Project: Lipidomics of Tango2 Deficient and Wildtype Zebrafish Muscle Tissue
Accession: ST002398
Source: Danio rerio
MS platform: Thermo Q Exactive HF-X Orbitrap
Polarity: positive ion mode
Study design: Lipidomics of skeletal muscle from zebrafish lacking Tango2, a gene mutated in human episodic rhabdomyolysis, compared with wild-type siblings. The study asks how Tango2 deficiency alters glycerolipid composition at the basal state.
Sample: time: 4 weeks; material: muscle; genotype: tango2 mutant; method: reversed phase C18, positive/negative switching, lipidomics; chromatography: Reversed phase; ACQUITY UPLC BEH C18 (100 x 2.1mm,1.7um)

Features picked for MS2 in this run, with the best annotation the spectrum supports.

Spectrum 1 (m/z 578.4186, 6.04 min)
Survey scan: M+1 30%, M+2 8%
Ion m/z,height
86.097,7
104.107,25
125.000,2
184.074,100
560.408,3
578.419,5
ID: Level 3: LPC 22:1 | C30H60NO7P | [M+H]+.
Peaks: 86.097: C5H12N+; 104.107: C5H14NO+; 184.074: C5H15NO4P+; 578.419: C30H61NO7P+ precursor

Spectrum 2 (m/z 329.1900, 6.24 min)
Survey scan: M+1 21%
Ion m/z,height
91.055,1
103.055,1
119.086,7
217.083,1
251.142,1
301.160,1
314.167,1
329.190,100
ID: Precursor ion composition C24H25O+; no structure assigned.
Peaks: 91.055: C7H7+; 103.055: C8H7+; 119.086: C9H11+; 301.160: C22H21O+; 314.167: C23H22O+•; 329.190: C24H25O+ precursor

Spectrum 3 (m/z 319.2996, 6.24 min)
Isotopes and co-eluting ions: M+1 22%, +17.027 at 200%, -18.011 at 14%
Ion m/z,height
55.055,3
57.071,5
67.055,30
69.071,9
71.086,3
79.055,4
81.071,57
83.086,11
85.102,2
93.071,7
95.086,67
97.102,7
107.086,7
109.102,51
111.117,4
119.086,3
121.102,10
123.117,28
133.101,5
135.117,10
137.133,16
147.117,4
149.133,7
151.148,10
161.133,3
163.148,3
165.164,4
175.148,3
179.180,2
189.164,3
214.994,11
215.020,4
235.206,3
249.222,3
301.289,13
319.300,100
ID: Ion formula C22H39O+; adduct and structure open.
Peaks: 55.055: C4H7+; 57.071: C4H9+; 67.055: C5H7+; 69.071: C5H9+; 71.086: C5H11+; 79.055: C6H7+; 81.071: C6H9+; 83.086: C6H11+; 93.071: C7H9+; 95.086: C7H11+; 97.102: C7H13+; 107.086: C8H11+; 109.102: C8H13+; 111.117: C8H15+; 119.086: C9H11+; 121.102: C9H13+; 123.117: C9H15+; 133.101: C10H13+; 135.117: C10H15+; 137.133: C10H17+; 147.117: C11H15+; 149.133: C11H17+; 151.148: C11H19+; 161.133: C12H17+; 163.148: C12H19+; 165.164: C12H21+; 235.206: C16H27O+; 249.222: C17H29O+; 301.289: C22H37+; 319.300: C22H39O+ precursor

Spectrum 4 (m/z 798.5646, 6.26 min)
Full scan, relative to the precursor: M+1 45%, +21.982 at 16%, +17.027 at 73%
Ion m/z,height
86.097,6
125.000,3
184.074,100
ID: [M+H]+ of PC 36:4;O, C44H80NO9P.
Peaks: 86.097: C5H12N+; 184.074: C5H15NO4P+

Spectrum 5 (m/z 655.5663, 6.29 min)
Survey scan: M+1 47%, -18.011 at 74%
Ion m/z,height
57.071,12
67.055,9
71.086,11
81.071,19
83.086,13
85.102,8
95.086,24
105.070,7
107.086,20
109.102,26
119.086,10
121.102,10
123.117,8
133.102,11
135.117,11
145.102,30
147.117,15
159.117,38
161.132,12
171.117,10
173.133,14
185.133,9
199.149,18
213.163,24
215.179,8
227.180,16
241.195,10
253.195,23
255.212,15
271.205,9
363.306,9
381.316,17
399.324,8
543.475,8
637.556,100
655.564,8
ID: Ion formula C43H75O4+; adduct and structure open.
Peaks: 57.071: C4H9+; 67.055: C5H7+; 71.086: C5H11+; 81.071: C6H9+; 83.086: C6H11+; 85.102: C6H13+; 95.086: C7H11+; 105.070: C8H9+; 107.086: C8H11+; 109.102: C8H13+; 119.086: C9H11+; 121.102: C9H13+; 123.117: C9H15+; 133.102: C10H13+; 135.117: C10H15+; 145.102: C11H13+; 147.117: C11H15+; 159.117: C12H15+; 161.132: C12H17+; 171.117: C13H15+; 173.133: C13H17+; 185.133: C14H17+; 199.149: C15H19+; 227.180: C17H23+; 241.195: C18H25+; 253.195: C19H25+; 255.212: C19H27+; 381.316: C27H41O+; 637.556: C43H73O3+; 655.564: C43H75O4+ precursor

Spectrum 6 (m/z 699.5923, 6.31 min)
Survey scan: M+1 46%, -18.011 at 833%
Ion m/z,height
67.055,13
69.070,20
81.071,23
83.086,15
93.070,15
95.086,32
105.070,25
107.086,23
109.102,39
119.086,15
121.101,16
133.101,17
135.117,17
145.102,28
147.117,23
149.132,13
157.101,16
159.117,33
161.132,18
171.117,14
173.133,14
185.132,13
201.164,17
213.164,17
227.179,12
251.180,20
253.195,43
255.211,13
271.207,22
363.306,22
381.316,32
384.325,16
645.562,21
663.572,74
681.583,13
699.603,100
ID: Ion formula C45H79O5+; adduct and structure open.
Peaks: 67.055: C5H7+; 69.070: C5H9+; 81.071: C6H9+; 83.086: C6H11+; 93.070: C7H9+; 95.086: C7H11+; 105.070: C8H9+; 107.086: C8H11+; 109.102: C8H13+; 119.086: C9H11+; 121.101: C9H13+; 133.101: C10H13+; 135.117: C10H15+; 145.102: C11H13+; 147.117: C11H15+; 149.132: C11H17+; 157.101: C12H13+; 159.117: C12H15+; 171.117: C13H15+; 173.133: C13H17+; 201.164: C15H21+; 213.164: C16H21+; 251.180: C19H23+; 271.207: C19H27O+; 363.306: C27H39+; 381.316: C27H41O+; 645.562: C45H73O2+; 663.572: C45H75O3+; 681.583: C45H77O4+; 699.603: C45H79O5+ precursor

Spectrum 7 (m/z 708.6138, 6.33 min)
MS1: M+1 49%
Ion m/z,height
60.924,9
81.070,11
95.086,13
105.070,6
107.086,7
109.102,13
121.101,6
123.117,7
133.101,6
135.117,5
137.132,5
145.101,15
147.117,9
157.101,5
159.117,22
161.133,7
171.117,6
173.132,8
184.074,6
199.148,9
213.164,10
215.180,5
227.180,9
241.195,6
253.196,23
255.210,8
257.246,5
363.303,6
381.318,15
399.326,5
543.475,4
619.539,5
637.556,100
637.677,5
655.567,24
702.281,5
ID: C43H82NO6+; most likely C43H78O6 as [M+NH4]+. No structure assigned.
Peaks: 81.070: C6H9+; 95.086: C7H11+; 105.070: C8H9+; 107.086: C8H11+; 109.102: C8H13+; 121.101: C9H13+; 123.117: C9H15+; 133.101: C10H13+; 135.117: C10H15+; 137.132: C10H17+; 145.101: C11H13+; 147.117: C11H15+; 159.117: C12H15+; 161.133: C12H17+; 171.117: C13H15+; 173.132: C13H17+; 213.164: C16H21+; 215.180: C16H23+; 227.180: C17H23+; 253.196: C19H25+; 381.318: C27H41O+; 637.556: C43H73O3+; 655.567: C43H75O4+

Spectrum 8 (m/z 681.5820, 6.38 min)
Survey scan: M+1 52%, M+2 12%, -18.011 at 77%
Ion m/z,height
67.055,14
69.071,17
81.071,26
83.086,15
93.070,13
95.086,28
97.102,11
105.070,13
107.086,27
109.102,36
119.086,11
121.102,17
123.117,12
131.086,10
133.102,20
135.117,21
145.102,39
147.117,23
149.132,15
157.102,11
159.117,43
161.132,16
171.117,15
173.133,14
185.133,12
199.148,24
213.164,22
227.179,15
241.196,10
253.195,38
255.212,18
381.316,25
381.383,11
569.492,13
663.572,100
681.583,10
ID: Ion formula probably C45H77O4+. Another ion of the same compound would help confirm this.
Peaks: 67.055: C5H7+; 69.071: C5H9+; 81.071: C6H9+; 83.086: C6H11+; 93.070: C7H9+; 95.086: C7H11+; 97.102: C7H13+; 105.070: C8H9+; 107.086: C8H11+; 109.102: C8H13+; 119.086: C9H11+; 121.102: C9H13+; 123.117: C9H15+; 131.086: C10H11+; 133.102: C10H13+; 135.117: C10H15+; 145.102: C11H13+; 147.117: C11H15+; 149.132: C11H17+; 157.102: C12H13+; 159.117: C12H15+; 161.132: C12H17+; 171.117: C13H15+; 173.133: C13H17+; 185.133: C14H17+; 199.148: C15H19+; 213.164: C16H21+; 241.196: C18H25+; 253.195: C19H25+; 255.212: C19H27+; 381.316: C27H41O+; 663.572: C45H75O3+; 681.583: C45H77O4+ precursor

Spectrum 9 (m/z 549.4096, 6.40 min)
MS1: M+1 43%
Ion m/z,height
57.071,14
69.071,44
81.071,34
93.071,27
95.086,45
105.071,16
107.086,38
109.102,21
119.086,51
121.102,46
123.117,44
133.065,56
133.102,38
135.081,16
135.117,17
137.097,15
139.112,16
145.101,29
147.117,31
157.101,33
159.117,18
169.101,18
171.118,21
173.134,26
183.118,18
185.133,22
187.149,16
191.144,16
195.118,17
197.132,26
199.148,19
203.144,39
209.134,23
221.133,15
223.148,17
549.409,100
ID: Ion formula probably C40H53O+. Likely class: Prenol lipids.
Peaks: 57.071: C4H9+; 69.071: C5H9+; 81.071: C6H9+; 93.071: C7H9+; 95.086: C7H11+; 105.071: C8H9+; 107.086: C8H11+; 109.102: C8H13+; 119.086: C9H11+; 121.102: C9H13+; 123.117: C9H15+; 133.065: C9H9O+; 133.102: C10H13+; 135.081: C9H11O+; 135.117: C10H15+; 137.097: C9H13O+; 139.112: C9H15O+; 145.101: C11H13+; 147.117: C11H15+; 157.101: C12H13+; 159.117: C12H15+; 169.101: C13H13+; 171.118: C13H15+; 173.134: C13H17+; 183.118: C14H15+; 185.133: C14H17+; 187.149: C14H19+; 191.144: C13H19O+; 195.118: C15H15+; 199.148: C15H19+; 203.144: C14H19O+; 209.134: C16H17+; 221.133: C17H17+; 223.148: C17H19+; 549.409: C40H53O+ precursor

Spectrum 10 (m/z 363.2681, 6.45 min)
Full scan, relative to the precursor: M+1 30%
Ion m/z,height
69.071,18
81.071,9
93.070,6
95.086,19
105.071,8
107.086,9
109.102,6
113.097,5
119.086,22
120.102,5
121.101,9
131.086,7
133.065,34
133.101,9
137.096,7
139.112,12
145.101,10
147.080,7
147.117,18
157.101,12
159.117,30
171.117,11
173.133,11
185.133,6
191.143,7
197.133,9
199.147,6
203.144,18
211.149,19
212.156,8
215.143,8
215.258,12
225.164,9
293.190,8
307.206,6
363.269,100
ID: Ion formula probably C26H35O+.
Peaks: 69.071: C5H9+; 81.071: C6H9+; 93.070: C7H9+; 95.086: C7H11+; 105.071: C8H9+; 107.086: C8H11+; 109.102: C8H13+; 113.097: C7H13O+; 119.086: C9H11+; 121.101: C9H13+; 131.086: C10H11+; 133.065: C9H9O+; 133.101: C10H13+; 137.096: C9H13O+; 139.112: C9H15O+; 145.101: C11H13+; 147.080: C10H11O+; 147.117: C11H15+; 157.101: C12H13+; 159.117: C12H15+; 171.117: C13H15+; 173.133: C13H17+; 185.133: C14H17+; 191.143: C13H19O+; 197.133: C15H17+; 203.144: C14H19O+; 211.149: C16H19+; 212.156: C16H20+•; 215.143: C15H19O+; 293.190: C21H25O+; 307.206: C22H27O+; 363.269: C26H35O+ precursor

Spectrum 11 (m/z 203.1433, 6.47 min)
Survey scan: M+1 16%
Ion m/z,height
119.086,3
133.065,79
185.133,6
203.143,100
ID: Ion formula C14H19O+; adduct and structure open.
Peaks: 119.086: C9H11+; 133.065: C9H9O+; 185.133: C14H17+; 203.143: C14H19O+ precursor

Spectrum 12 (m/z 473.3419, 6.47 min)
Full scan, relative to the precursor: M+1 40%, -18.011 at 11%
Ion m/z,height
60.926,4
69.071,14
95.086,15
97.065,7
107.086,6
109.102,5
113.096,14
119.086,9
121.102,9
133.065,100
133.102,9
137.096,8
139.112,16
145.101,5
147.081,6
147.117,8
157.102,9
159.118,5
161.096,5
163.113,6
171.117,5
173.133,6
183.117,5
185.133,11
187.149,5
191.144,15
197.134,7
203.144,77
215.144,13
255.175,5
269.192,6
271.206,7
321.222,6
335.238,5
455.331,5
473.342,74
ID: Ion formula probably C33H45O2+.
Peaks: 69.071: C5H9+; 95.086: C7H11+; 97.065: C6H9O+; 107.086: C8H11+; 109.102: C8H13+; 113.096: C7H13O+; 119.086: C9H11+; 121.102: C9H13+; 133.065: C9H9O+; 133.102: C10H13+; 137.096: C9H13O+; 139.112: C9H15O+; 145.101: C11H13+; 147.081: C10H11O+; 147.117: C11H15+; 157.102: C12H13+; 159.118: C12H15+; 161.096: C11H13O+; 163.113: C11H15O+; 171.117: C13H15+; 173.133: C13H17+; 183.117: C14H15+; 185.133: C14H17+; 187.149: C14H19+; 191.144: C13H19O+; 197.134: C15H17+; 203.144: C14H19O+; 215.144: C15H19O+; 255.175: C18H23O+; 269.192: C19H25O+; 321.222: C23H29O+; 335.238: C24H31O+; 455.331: C33H43O+; 473.342: C33H45O2+ precursor

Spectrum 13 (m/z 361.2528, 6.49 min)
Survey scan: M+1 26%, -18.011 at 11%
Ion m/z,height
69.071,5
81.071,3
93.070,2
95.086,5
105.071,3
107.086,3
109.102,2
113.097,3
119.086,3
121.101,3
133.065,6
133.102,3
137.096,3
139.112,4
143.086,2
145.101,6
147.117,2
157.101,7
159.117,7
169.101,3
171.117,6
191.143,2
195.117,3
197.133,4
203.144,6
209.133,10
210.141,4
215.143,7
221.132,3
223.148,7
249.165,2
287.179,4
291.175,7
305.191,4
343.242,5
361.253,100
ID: Formula only (level 4): ion C26H33O+; adduct uncertain.
Peaks: 69.071: C5H9+; 81.071: C6H9+; 93.070: C7H9+; 95.086: C7H11+; 105.071: C8H9+; 107.086: C8H11+; 109.102: C8H13+; 113.097: C7H13O+; 119.086: C9H11+; 121.101: C9H13+; 133.065: C9H9O+; 133.102: C10H13+; 137.096: C9H13O+; 139.112: C9H15O+; 143.086: C11H11+; 145.101: C11H13+; 147.117: C11H15+; 157.101: C12H13+; 159.117: C12H15+; 169.101: C13H13+; 171.117: C13H15+; 191.143: C13H19O+; 195.117: C15H15+; 197.133: C15H17+; 203.144: C14H19O+; 209.133: C16H17+; 210.141: C16H18+•; 215.143: C15H19O+; 223.148: C17H19+; 249.165: C19H21+; 291.175: C21H23O+; 305.191: C22H25O+; 361.253: C26H33O+ precursor

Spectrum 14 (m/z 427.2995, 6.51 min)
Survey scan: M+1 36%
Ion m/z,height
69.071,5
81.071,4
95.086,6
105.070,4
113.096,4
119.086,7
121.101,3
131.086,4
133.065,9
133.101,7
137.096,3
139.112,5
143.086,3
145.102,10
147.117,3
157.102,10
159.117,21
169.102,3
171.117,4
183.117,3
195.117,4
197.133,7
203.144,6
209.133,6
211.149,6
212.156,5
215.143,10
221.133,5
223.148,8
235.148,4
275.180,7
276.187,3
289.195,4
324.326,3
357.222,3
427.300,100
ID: Level 4: C31H39O+.
Peaks: 69.071: C5H9+; 81.071: C6H9+; 95.086: C7H11+; 105.070: C8H9+; 113.096: C7H13O+; 119.086: C9H11+; 121.101: C9H13+; 131.086: C10H11+; 133.065: C9H9O+; 133.101: C10H13+; 137.096: C9H13O+; 139.112: C9H15O+; 143.086: C11H11+; 145.102: C11H13+; 147.117: C11H15+; 157.102: C12H13+; 159.117: C12H15+; 169.102: C13H13+; 171.117: C13H15+; 183.117: C14H15+; 195.117: C15H15+; 197.133: C15H17+; 203.144: C14H19O+; 209.133: C16H17+; 211.149: C16H19+; 212.156: C16H20+•; 215.143: C15H19O+; 221.133: C17H17+; 223.148: C17H19+; 235.148: C18H19+; 275.180: C21H23+; 276.187: C21H24+•; 357.222: C26H29O+; 427.300: C31H39O+ precursor

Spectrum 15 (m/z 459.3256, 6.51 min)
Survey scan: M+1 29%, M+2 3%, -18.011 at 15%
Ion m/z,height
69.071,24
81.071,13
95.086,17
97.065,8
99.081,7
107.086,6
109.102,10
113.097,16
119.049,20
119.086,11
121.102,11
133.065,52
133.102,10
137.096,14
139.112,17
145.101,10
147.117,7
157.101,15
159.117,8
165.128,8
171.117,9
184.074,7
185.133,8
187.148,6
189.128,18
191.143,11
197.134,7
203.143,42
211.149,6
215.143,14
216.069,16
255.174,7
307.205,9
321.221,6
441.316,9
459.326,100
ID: Ion formula probably C32H43O2+.
Peaks: 69.071: C5H9+; 81.071: C6H9+; 95.086: C7H11+; 97.065: C6H9O+; 99.081: C6H11O+; 107.086: C8H11+; 109.102: C8H13+; 113.097: C7H13O+; 119.049: C8H7O+; 119.086: C9H11+; 121.102: C9H13+; 133.065: C9H9O+; 133.102: C10H13+; 137.096: C9H13O+; 139.112: C9H15O+; 145.101: C11H13+; 147.117: C11H15+; 157.101: C12H13+; 159.117: C12H15+; 165.128: C11H17O+; 171.117: C13H15+; 185.133: C14H17+; 187.148: C14H19+; 189.128: C13H17O+; 191.143: C13H19O+; 197.134: C15H17+; 203.143: C14H19O+; 211.149: C16H19+; 215.143: C15H19O+; 441.316: C32H41O+; 459.326: C32H43O2+ precursor

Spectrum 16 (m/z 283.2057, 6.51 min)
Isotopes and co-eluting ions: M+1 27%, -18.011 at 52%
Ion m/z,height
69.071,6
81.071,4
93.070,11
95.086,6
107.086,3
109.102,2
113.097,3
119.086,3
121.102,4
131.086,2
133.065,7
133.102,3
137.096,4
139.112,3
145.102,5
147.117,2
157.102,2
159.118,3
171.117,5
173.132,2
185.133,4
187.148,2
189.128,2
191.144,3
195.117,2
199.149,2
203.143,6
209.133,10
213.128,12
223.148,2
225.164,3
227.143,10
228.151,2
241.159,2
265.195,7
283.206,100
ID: Ion formula C20H27O+; adduct and structure open.
Peaks: 69.071: C5H9+; 81.071: C6H9+; 93.070: C7H9+; 95.086: C7H11+; 107.086: C8H11+; 109.102: C8H13+; 113.097: C7H13O+; 119.086: C9H11+; 121.102: C9H13+; 131.086: C10H11+; 133.065: C9H9O+; 133.102: C10H13+; 137.096: C9H13O+; 139.112: C9H15O+; 145.102: C11H13+; 147.117: C11H15+; 157.102: C12H13+; 159.118: C12H15+; 171.117: C13H15+; 173.132: C13H17+; 185.133: C14H17+; 187.148: C14H19+; 189.128: C13H17O+; 191.144: C13H19O+; 195.117: C15H15+; 199.149: C15H19+; 203.143: C14H19O+; 209.133: C16H17+; 213.128: C15H17O+; 227.143: C16H19O+; 228.151: C16H20O+•; 241.159: C17H21O+; 283.206: C20H27O+ precursor

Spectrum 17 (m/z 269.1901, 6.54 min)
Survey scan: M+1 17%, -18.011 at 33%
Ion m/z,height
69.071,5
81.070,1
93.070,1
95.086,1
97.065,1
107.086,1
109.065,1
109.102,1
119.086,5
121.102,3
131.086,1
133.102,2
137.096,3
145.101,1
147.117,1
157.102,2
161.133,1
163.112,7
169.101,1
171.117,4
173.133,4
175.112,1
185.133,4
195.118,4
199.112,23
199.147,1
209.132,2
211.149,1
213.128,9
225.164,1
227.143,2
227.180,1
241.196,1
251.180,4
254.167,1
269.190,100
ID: Ion formula C19H25O+; adduct and structure open.
Peaks: 69.071: C5H9+; 93.070: C7H9+; 95.086: C7H11+; 97.065: C6H9O+; 107.086: C8H11+; 109.102: C8H13+; 119.086: C9H11+; 121.102: C9H13+; 133.102: C10H13+; 137.096: C9H13O+; 157.102: C12H13+; 163.112: C11H15O+; 171.117: C13H15+; 173.133: C13H17+; 185.133: C14H17+; 195.118: C15H15+; 199.112: C14H15O+; 211.149: C16H19+; 213.128: C15H17O+; 227.180: C17H23+; 241.196: C18H25+; 251.180: C19H23+; 269.190: C19H25O+ precursor

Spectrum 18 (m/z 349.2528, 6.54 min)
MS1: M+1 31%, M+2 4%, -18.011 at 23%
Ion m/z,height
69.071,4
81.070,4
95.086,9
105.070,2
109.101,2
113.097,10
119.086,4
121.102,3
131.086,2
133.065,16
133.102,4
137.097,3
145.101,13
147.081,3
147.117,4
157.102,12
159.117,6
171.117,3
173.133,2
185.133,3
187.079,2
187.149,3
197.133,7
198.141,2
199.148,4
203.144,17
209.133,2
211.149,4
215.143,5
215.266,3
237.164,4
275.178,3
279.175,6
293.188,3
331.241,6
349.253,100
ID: Ion formula probably C25H33O+.
Peaks: 69.071: C5H9+; 81.070: C6H9+; 95.086: C7H11+; 105.070: C8H9+; 109.101: C8H13+; 113.097: C7H13O+; 119.086: C9H11+; 121.102: C9H13+; 131.086: C10H11+; 133.065: C9H9O+; 133.102: C10H13+; 137.097: C9H13O+; 145.101: C11H13+; 147.081: C10H11O+; 147.117: C11H15+; 157.102: C12H13+; 159.117: C12H15+; 171.117: C13H15+; 173.133: C13H17+; 185.133: C14H17+; 187.149: C14H19+; 197.133: C15H17+; 198.141: C15H18+•; 199.148: C15H19+; 203.144: C14H19O+; 209.133: C16H17+; 211.149: C16H19+; 215.143: C15H19O+; 279.175: C20H23O+; 349.253: C25H33O+ precursor
